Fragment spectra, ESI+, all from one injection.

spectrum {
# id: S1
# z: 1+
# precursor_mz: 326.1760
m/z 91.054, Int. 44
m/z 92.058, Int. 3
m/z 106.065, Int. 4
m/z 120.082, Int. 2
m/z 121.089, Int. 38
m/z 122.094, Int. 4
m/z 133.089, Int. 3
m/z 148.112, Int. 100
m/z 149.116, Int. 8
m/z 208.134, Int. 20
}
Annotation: Characteristic ions: 91.054 benzyl/tropylium. [M+H]+ of C20H23NO3; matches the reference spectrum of COC(=O)C(C)N(C(=O)Cc1ccccc1)c1c(C)cccc1C. RT = 3.8 min

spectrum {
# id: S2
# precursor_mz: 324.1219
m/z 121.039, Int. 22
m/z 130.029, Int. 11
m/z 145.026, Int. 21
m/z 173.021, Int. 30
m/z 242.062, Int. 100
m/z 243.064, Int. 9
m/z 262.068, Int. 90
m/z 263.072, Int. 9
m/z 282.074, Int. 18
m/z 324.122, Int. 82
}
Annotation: Unassigned. RT = 3.2 min

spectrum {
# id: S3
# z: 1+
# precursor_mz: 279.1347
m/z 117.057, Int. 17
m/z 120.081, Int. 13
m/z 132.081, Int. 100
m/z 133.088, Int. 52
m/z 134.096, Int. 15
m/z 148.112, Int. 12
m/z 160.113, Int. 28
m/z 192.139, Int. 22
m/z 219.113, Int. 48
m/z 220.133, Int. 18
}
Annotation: Fragments: 219.113 C12H15N2O2+, 132.081 C9H10N+. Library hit: COCC(=O)N(c1c(C)cccc1C)N1CCOC1=O; C14H18N2O4; [M+H]+. RT = 2.6 min

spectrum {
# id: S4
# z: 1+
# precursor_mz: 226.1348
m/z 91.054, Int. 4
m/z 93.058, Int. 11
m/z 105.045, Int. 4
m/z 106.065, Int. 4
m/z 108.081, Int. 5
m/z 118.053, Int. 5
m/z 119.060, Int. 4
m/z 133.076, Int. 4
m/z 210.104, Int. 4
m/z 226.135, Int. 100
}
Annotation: Peaks explained: 210.104 C13H12N3+, 133.076 C8H9N2+, 119.060 C7H7N2+, 108.081 C7H10N+. Neutral formula C14H15N3 ([M+H]+); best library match Cyprodinil, SMILES Cc1cc(C2CC2)nc(Nc2ccccc2)n1. RT = 3.2 min

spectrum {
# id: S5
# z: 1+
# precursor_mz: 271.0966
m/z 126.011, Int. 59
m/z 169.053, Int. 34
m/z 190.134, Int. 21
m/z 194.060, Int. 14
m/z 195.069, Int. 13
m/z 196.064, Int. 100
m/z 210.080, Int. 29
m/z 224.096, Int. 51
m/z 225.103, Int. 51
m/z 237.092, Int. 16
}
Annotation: Assigned ions: 210.080 C10H13ClN3+, 196.064 C9H11ClN3+, 195.069 C10H12ClN2+, 190.134 C11H16N3+, 169.053 C8H10ClN2+, 126.011 C6H5ClN+. Best structure, with high confidence: Nitenpyram, CCN(Cc1ccc(Cl)nc1)C(=C[N+](=O)[O-])NC (C11H15ClN4O2, [M+H]+). RT = 2.0 min.
Chance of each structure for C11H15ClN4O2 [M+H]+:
- 100% Nitenpyram, CCN(Cc1ccc(Cl)nc1)C(=C[N+](=O)[O-])NC
- 0% not listed

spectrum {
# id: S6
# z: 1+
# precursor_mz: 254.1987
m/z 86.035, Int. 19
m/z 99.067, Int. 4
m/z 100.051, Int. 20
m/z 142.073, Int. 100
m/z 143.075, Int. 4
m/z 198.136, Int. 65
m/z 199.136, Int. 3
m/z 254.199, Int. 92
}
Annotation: Assigned ions: 198.136 C8H16N5O+, 100.051 C3H6N3O+. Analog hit: secbumeton | CCNc1nc(NC(C)CC)nc(OC)n1 | [M+H]+ | delta +28.0313 | +C2H4. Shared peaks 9, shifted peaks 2. That gives C12H23N5O ([M+H]+). The scaffold is a hypothesis. RT = 3.0 min

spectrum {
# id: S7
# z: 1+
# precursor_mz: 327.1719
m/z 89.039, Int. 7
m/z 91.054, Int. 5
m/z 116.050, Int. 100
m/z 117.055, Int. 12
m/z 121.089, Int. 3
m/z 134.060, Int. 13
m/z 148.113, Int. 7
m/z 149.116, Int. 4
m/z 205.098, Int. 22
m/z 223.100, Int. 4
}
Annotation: Main product ions: 116.050 C8H6N+, 89.039 C7H5+. [M+H]+ of C19H22N2O3. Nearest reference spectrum Dimoxystrobin, CNC(=O)C(=NOC)c1ccccc1COc1cc(C)ccc1C; the fit is partial, so an isomer is as likely. RT = 3.7 min

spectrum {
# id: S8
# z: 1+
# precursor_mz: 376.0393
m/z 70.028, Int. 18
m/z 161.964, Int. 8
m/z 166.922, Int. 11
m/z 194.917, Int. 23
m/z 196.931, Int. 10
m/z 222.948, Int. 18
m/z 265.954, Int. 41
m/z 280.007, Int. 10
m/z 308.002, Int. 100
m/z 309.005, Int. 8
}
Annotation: Fragments: 308.002 C12H13Cl3NO2+, 280.007 C11H13Cl3NO+, 265.954 C9H7Cl3NO2+, 222.948 C8H6Cl3O+, 70.028 C3H4NO+. Tentative: Prochloraz (C15H16Cl3N3O2, [M+H]+), CCCN(CCOc1c(Cl)cc(Cl)cc1Cl)C(=O)n1ccnc1, or a close isomer. RT = 3.4 min

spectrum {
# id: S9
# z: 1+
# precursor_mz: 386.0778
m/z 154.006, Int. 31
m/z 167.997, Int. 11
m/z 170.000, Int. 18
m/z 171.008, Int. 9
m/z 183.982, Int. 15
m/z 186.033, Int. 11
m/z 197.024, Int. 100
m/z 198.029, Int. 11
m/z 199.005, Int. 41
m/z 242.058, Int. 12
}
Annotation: Assigned ions: 170.000 C7H5ClNO2+, 154.006 C7H5ClNO+. Level 2: Benzoximate | C18H18ClNO5 | [M+Na]+ | CCON=C(OC(=O)c1ccccc1)c1c(OC)ccc(Cl)c1OC. RT = 3.9 min

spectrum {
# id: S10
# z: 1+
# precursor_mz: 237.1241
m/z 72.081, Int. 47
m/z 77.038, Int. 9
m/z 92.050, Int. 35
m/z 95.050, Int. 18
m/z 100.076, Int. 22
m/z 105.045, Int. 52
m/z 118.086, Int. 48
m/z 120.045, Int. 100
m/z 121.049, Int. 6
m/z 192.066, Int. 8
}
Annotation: Peaks explained: 120.045 C7H6NO+, 105.045 C6H5N2+. [M+H]+ of Carbetamide (C12H16N2O3); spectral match. CCNC(=O)C(C)OC(=O)Nc1ccccc1. RT = 2.7 min

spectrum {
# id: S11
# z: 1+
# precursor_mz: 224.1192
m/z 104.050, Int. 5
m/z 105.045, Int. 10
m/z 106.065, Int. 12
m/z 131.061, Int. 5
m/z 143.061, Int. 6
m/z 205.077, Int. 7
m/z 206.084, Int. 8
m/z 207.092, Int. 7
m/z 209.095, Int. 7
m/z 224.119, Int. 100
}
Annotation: Fragment formulas: 106.065 C7H8N+, 105.045 C6H5N2+. Putatively Mepanipyrim (C14H13N3, [M+H]+): CC#Cc1cc(C)nc(Nc2ccccc2)n1. RT = 3.6 min

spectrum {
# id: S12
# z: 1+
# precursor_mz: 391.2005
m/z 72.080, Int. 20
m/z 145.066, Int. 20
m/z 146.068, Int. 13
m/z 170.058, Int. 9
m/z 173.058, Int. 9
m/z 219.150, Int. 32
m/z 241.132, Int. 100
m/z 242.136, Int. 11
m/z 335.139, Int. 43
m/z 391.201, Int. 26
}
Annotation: Fragment formulas: 241.132 C13H18N2NaO+, 219.150 C13H19N2O+. Best structure, with high confidence: Methoxyfenozide, COc1cccc(C(=O)NN(C(=O)c2cc(C)cc(C)c2)C(C)(C)C)c1C (C22H28N2O3, [M+Na]+). RT = 3.7 min.
Chance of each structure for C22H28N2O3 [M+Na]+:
- 100% Methoxyfenozide, COc1cccc(C(=O)NN(C(=O)c2cc(C)cc(C)c2)C(C)(C)C)c1C
- 0% not listed

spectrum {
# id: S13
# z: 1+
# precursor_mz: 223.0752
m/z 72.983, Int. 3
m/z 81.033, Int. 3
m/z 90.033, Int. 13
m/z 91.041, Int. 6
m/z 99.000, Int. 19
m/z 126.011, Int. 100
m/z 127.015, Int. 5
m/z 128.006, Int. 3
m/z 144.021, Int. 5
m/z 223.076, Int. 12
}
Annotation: Assigned ions: 126.011 C6H5ClN+, 99.000 C5H4Cl+. [M+H]+, C10H11ClN4, CC(=NC#N)N(C)Cc1ccc(Cl)nc1, Acetamiprid [level 2]. RT = 2.0 min

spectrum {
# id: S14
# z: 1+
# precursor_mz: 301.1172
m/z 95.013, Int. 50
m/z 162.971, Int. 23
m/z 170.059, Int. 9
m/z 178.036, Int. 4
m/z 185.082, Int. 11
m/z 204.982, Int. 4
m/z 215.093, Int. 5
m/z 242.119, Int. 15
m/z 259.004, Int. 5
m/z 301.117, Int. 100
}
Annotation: Fragment formulas: 185.082 C9H13O4+, 95.013 C5H3O2+. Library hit: COCC(=O)N(c1c(C)cccc1C)N1CCOC1=O; C14H18N2O4; [M+Na]+. RT = 2.8 min

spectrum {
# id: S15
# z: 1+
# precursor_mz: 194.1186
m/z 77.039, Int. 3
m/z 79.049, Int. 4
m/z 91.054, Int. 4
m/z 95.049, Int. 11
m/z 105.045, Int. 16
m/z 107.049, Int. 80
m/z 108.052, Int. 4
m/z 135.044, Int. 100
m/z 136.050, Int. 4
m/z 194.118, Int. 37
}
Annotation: Peaks explained: 135.044 C8H7O2+, 107.049 C7H7O+, 95.049 C6H7O+, 91.054 C7H7+. Ion formula C11H16NO2+; adduct and structure open. RT = 1.7 min.
Chance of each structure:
- 14% (4-carboxyphenyl)methyl-trimethylazanium, C[N+](C)(C)Cc1ccc(C(=O)O)cc1 as [M]+
- 3% 2-phenyl-2-(trimethylazaniumyl)acetate, C[N+](C)(C)C(C(=O)[O-])c1ccccc1 as [M+H]+
- 3% C[N+](C)(C)CC(=O)c1ccc(O)cc1 as [M]+ (in silico)
- 80% not listed

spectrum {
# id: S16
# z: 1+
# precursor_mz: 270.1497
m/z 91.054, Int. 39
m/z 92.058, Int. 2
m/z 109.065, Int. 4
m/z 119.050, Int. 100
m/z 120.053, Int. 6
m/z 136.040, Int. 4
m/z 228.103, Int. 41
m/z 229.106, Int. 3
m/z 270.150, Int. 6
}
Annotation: Fragment formulas: 228.103 C14H14NO2+, 119.050 C8H7O+. C17H19NO2, [M+H]+, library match (level 2). SMILES c1ccc(C)c(C(=O)Nc2cccc(OC(C)C)c2)c1. RT = 3.6 min

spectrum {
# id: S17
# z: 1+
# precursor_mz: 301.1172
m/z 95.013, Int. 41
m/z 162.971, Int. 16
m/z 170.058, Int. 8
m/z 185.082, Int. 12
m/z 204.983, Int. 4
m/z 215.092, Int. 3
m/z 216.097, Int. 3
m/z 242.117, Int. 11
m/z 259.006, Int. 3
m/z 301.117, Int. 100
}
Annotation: Peaks explained: 185.082 C9H13O4+, 95.013 C5H3O2+. [M+Na]+ of C14H18N2O4; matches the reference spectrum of O=C1OCCN1N(C(=O)COC)c1c(C)cccc1C. RT = 2.4 min

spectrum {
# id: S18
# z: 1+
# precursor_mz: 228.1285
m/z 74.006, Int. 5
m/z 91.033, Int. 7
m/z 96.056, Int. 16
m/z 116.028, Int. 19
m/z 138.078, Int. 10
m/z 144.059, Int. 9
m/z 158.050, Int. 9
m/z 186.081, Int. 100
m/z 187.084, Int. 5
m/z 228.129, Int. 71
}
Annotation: The precursor loses C3H6 (propene) to 186.081. Neutral formula C9H17N5S ([M+H]+); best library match Ametryn, SMILES c1(NC(C)C)nc(NCC)nc(SC)n1. RT = 2.6 min

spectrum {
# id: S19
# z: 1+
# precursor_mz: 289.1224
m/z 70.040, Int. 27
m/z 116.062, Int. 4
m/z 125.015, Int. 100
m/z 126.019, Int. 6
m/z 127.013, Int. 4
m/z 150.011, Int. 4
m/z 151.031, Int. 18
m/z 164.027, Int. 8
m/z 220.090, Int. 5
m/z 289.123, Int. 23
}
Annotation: Characteristic ions: 125.015 chlorobenzyl. Myclobutanil, C15H17ClN4, [M+H]+, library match (level 2). SMILES CCCCC(C#N)(Cn1cncn1)c1ccc(Cl)cc1. RT = 3.4 min

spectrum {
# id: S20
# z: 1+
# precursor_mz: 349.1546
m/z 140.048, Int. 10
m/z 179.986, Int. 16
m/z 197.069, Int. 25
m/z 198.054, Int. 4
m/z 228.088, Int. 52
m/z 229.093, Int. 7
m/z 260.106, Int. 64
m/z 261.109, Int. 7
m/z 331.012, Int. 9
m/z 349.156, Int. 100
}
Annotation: Fragment formulas: 260.106 C16H15NNaO+, 198.054 C10H9NNaO2+, 197.069 C10H10N2NaO+, 140.048 C8H7NNa+. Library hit: Dimoxystrobin; C19H22N2O3; [M+Na]+; CNC(=O)C(=NOC)c1ccccc1COc1cc(C)ccc1C. RT = 3.7 min

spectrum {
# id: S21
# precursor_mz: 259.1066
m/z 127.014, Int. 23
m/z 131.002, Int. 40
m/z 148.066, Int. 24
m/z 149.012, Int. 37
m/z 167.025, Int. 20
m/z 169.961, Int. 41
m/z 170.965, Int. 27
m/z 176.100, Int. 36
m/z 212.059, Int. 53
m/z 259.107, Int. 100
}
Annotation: No confident match or formula. RT = 2.1 min

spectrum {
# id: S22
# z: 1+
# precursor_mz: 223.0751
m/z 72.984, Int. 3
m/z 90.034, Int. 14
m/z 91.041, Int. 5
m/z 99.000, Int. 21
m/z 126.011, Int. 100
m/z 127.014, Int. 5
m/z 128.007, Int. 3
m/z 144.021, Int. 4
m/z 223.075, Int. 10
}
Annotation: Putatively Acetamiprid (C10H11ClN4, [M+H]+): C(c1ccc(Cl)nc1)N(C)C(C)=NC#N. RT = 2.5 min

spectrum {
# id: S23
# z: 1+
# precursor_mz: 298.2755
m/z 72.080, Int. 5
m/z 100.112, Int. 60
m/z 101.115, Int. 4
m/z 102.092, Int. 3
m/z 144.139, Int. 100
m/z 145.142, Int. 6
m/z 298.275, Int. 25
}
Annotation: Assigned ions: 144.139 C8H18NO+, 102.092 C5H12NO+, 100.112 C6H14N+, 72.080 C4H10N+. Spiroxamine, C18H35NO2, [M+H]+, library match (level 2). SMILES CCCN(CC)CC1COC2(CCC(C(C)(C)C)CC2)O1. RT = 3.0 min

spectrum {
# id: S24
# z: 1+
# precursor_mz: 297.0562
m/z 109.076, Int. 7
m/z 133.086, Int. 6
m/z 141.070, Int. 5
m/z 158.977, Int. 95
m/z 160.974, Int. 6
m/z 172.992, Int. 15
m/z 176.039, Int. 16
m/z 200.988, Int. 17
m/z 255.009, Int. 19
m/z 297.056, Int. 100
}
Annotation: Peaks explained: 255.009 C11H9Cl2N2O+, 158.977 C7H5Cl2+. imazalil, C14H14Cl2N2O, [M+H]+, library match (level 2). SMILES C=CCOC(Cn1ccnc1)c1ccc(Cl)cc1Cl. RT = 2.4 min

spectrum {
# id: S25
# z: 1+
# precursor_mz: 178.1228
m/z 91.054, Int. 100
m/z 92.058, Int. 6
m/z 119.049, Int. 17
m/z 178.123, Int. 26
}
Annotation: Fragments: 119.049 C8H7O+, 91.054 C7H7+. Ion formula C11H16NO+; adduct and structure open. RT = 1.7 min.
Chance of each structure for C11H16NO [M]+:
- 38% (2-formylphenyl)methyl-trimethylazanium, C[N+](C)(C)Cc1ccccc1C=O
- 25% (4-formylphenyl)methyl-trimethylazanium, C[N+](C)(C)Cc1ccc(C=O)cc1
- 5% trimethyl-(2-oxo-1-phenylethyl)azanium, C[N+](C)(C)C(C=O)c1ccccc1
- 5% trimethyl(phenacyl)azanium, C[N+](C)(C)CC(=O)c1ccccc1
- 27% not listed

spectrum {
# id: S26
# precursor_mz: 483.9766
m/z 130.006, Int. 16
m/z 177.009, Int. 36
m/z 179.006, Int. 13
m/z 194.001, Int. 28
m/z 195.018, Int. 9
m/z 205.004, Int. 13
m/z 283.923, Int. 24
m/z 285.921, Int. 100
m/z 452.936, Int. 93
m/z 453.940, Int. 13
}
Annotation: No confident match or formula. RT = 3.3 min

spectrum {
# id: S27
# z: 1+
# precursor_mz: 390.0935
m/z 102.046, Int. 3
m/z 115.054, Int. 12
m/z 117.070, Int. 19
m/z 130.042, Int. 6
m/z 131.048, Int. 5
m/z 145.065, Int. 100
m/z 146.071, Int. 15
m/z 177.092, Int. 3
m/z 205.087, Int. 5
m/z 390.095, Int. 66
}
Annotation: Fragments: 145.065 C10H9O+, 117.070 C9H9+, 115.054 C9H7+. [M+Na]+ of Picoxystrobin (C18H16F3NO4); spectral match. COC=C(C(=O)OC)c1ccccc1COc1cccc(C(F)(F)F)n1. RT = 3.9 min

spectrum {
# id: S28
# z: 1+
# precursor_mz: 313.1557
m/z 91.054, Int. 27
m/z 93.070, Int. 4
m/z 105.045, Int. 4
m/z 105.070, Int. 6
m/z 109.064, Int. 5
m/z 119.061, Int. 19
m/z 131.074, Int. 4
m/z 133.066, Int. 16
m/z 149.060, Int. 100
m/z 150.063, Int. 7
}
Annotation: Main product ions: 149.060 C9H9O2+, 133.066 C9H9O+, 119.061 C7H7N2+, 109.064 C7H9O+, 105.070 C8H9+, 91.054 C7H7+. C18H21N2O3+; most likely C18H20N2O3 as [M+H]+. No structure assigned. RT = 3.6 min

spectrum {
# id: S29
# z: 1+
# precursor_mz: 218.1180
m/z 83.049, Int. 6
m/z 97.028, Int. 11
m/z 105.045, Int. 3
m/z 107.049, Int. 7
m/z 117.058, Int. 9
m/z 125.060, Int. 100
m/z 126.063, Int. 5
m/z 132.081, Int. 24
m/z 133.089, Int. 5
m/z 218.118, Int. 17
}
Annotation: Fragment formulas: 125.060 C7H9O2+, 97.028 C5H5O2+. Neutral formula C13H15NO2 ([M+H]+); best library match Pyracarbolid, SMILES c1ccccc1NC(=O)C1=C(C)OCCC1. RT = 2.7 min

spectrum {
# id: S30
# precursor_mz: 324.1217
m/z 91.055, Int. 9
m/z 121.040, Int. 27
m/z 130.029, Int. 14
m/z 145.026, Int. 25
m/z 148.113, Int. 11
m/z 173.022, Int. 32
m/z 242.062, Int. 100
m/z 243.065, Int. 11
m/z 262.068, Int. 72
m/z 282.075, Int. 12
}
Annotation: Unknown. RT = 3.7 min

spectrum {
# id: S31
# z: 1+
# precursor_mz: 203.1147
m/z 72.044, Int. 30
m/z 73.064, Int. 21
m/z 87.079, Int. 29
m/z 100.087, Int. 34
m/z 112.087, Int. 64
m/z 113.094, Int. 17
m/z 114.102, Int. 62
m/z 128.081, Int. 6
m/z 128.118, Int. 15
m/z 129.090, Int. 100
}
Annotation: Fragments: 114.102 C5H12N3+, 112.087 C5H10N3+. Level 2: Dinotefuran | C7H14N4O3 | [M+H]+ | CN=C(NCC1CCOC1)N[N+](=O)[O-]. RT = 1.9 min

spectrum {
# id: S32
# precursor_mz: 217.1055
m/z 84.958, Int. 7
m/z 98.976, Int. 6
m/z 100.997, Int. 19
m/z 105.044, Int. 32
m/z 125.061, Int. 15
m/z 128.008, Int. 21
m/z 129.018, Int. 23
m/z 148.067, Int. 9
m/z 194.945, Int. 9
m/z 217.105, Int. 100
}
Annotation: No annotation. RT = 1.1 min

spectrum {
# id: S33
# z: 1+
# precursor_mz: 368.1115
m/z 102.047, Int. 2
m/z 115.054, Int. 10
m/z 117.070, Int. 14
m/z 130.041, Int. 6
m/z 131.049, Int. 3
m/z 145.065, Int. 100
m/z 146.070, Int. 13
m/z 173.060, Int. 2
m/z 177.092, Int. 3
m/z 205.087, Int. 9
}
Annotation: Main product ions: 145.065 C10H9O+, 117.070 C9H9+. [M+H]+ of Picoxystrobin (C18H16F3NO4); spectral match. O(C)C=C(C(=O)OC)c1ccccc1COc1cccc(C(F)(F)F)n1. RT = 3.9 min

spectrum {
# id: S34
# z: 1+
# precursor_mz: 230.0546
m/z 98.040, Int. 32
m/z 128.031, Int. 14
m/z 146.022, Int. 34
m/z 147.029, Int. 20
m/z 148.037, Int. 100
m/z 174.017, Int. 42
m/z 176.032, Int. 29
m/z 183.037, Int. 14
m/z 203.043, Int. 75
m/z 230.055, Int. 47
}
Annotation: The precursor loses CHN (hydrogen cyanide) to 203.043. [M+H]+, C9H6F3N3O, N#CCNC(=O)c1cnccc1C(F)(F)F, Flonicamid [level 2]. RT = 2.2 min

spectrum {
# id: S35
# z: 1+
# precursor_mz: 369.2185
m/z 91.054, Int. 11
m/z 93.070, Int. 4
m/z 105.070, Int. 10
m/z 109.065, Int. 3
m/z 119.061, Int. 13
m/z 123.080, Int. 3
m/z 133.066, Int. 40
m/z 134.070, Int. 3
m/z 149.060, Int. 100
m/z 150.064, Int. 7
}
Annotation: Peaks explained: 149.060 C9H9O2+, 133.066 C9H9O+. Level 2: Methoxyfenozide | C22H28N2O3 | [M+H]+ | CC(C)(C)N(NC(=O)c1cccc(OC)c1C)C(=O)c1cc(C)cc(C)c1. RT = 3.6 min

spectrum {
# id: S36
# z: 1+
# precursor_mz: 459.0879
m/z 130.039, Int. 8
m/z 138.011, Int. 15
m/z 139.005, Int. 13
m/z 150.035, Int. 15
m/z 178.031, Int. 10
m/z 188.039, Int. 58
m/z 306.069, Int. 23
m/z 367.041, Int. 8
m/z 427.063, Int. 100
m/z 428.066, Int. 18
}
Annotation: Losses: CH4O (methanol) to 427.063. Formula C21H16ClFN4O5, ion [M+H]+. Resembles fluoxastrobin (CON=C(C1=NOCCO1)c1ccccc1Oc1ncnc(Oc2ccccc2Cl)c1F) but not peak for peak; possibly an isomer. RT = 3.7 min

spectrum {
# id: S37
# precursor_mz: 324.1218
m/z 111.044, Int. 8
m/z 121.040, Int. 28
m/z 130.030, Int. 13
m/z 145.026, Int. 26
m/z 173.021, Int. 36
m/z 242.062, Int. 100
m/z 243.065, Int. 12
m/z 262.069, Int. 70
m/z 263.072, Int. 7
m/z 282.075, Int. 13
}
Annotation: No annotation. RT = 3.7 min

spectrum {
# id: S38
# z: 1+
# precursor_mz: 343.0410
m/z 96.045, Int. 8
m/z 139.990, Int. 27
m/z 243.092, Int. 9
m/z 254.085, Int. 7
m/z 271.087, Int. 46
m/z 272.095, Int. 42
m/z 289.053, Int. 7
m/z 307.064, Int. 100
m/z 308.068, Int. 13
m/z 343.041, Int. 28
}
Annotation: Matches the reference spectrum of Boscalid. Formula C18H12Cl2N2O, ion [M+H]+, structure O=C(Nc1ccccc1-c1ccc(Cl)cc1)c1cccnc1Cl. RT = 3.6 min

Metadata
Instrument: maXis
Sample metadata: material: pesticide standard mix 4; run type: standard; method: LC-MS/MS, qTOF maXis II HD
Data set: Pesticide standards on the qTOF Maxis II HD in positive and negative ionisation mode. Collected for the EU project 3D-Plant2Cells
